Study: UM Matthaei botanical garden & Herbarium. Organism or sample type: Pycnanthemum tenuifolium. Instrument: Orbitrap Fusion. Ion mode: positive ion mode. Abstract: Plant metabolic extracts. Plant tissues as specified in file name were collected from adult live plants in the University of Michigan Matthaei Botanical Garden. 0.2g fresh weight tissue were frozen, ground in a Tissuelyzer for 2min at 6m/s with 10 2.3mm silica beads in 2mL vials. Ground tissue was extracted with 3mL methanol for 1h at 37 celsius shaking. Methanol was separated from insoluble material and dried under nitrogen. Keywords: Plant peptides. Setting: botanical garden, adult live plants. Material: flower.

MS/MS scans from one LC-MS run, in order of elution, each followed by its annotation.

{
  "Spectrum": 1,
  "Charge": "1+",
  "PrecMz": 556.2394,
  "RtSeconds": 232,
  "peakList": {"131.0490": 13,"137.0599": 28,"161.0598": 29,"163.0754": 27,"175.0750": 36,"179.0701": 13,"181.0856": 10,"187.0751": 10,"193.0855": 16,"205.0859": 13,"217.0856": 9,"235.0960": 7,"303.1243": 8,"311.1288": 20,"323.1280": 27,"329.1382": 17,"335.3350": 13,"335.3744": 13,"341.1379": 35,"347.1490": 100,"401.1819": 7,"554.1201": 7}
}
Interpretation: Ion C26H38NO12+, likely [M+NH4]+ of C26H34O12; structure open.
Peaks: 401.1819: C19H29O9+ | 347.1490: C19H23O6+ | 329.1382: C19H21O5+ | 303.1243: C17H19O5+ | 235.0960: C13H15O4+ | 217.0856: C13H13O3+ | 205.0859: C12H13O3+ | 193.0855: C11H13O3+ | 187.0751: C12H11O2+ | 181.0856: C10H13O3+ | 179.0701: C10H11O3+ | 175.0750: C11H11O2+ | 163.0754: C10H11O2+ | 161.0598: C10H9O2+ | 137.0599: C8H9O2+ | 131.0490: C9H7O+

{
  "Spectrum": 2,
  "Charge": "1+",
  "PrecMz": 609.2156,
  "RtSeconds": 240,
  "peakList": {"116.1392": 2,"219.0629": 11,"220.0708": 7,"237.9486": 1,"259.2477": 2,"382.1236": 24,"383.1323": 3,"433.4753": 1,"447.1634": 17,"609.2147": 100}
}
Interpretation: Ion C27H38NaO14+, likely [M+Na]+ of C27H38O14; structure open. Likely class: Lignan glycosides.
Candidates for C27H38O14 [M+Na]+, with the chance of each: 8% COc1cc(C(O)C(CO)Oc2c(OC)cc(CCCO)cc2OC2OC(CO)C(O)C(O)C2O)cc(OC)c1O (in silico) | 6% COc1cc(C(C)O)cc(OC)c1OC(CO)C(O)c1cc(OC)c(OC2OC(CO)C(O)C(O)C2O)c(OC)c1 (in silico) | 86% not listed
Peaks: 609.2147: C27H38NaO14+ precursor | 447.1634: C21H28NaO9+ | 382.1236: C16H23NaO9+• | 220.0708: C10H13NaO4+• | 219.0629: C10H12NaO4+

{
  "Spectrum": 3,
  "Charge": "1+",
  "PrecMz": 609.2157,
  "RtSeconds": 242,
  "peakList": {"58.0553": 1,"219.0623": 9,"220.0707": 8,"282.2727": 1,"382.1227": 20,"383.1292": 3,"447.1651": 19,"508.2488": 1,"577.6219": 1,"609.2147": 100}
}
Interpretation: Ion C27H38NaO14+, likely [M+Na]+ of C27H38O14; structure open. Likely class: Lignan glycosides.
Candidates for C27H38O14 [M+Na]+, with the chance of each: 8% COc1cc(C(O)C(CO)Oc2c(OC)cc(CCCO)cc2OC2OC(CO)C(O)C(O)C2O)cc(OC)c1O (in silico) | 6% COc1cc(C(C)O)cc(OC)c1OC(CO)C(O)c1cc(OC)c(OC2OC(CO)C(O)C(O)C2O)c(OC)c1 (in silico) | 86% not listed
Peaks: 609.2147: C27H38NaO14+ precursor | 447.1651: C23H27O9+ | 383.1292: C16H24NaO9+ | 382.1227: C16H23NaO9+• | 220.0707: C10H13NaO4+• | 219.0623: C10H12NaO4+

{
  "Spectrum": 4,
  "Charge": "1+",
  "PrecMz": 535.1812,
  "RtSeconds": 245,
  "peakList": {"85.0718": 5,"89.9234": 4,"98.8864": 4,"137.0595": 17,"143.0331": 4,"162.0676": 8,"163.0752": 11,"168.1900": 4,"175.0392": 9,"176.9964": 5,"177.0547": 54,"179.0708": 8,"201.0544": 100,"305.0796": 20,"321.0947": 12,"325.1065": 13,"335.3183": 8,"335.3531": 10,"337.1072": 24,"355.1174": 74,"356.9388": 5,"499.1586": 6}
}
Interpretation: Ion formula C26H31O12+; adduct and structure open.
Peaks: 499.1586: C26H27O10+ | 355.1174: C20H19O6+ | 337.1072: C20H17O5+ | 325.1065: C19H17O5+ | 201.0544: C12H9O3+ | 179.0708: C10H11O3+ | 177.0547: C10H9O3+ | 175.0392: C10H7O3+ | 163.0752: C10H11O2+ | 143.0331: C6H7O4+ | 137.0595: C8H9O2+

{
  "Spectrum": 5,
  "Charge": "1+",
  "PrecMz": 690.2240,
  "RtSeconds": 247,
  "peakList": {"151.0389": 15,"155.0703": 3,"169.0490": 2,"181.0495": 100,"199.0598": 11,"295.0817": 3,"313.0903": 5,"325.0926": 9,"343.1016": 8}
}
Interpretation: Ion C29H40NO18+, likely [M+NH4]+ of C29H36O18; structure open. Likely class: Tannins.
Peaks: 343.1016: C15H19O9+ | 325.0926: C15H17O8+ | 313.0903: C14H17O8+ | 199.0598: C9H11O5+ | 181.0495: C9H9O4+ | 151.0389: C8H7O3+
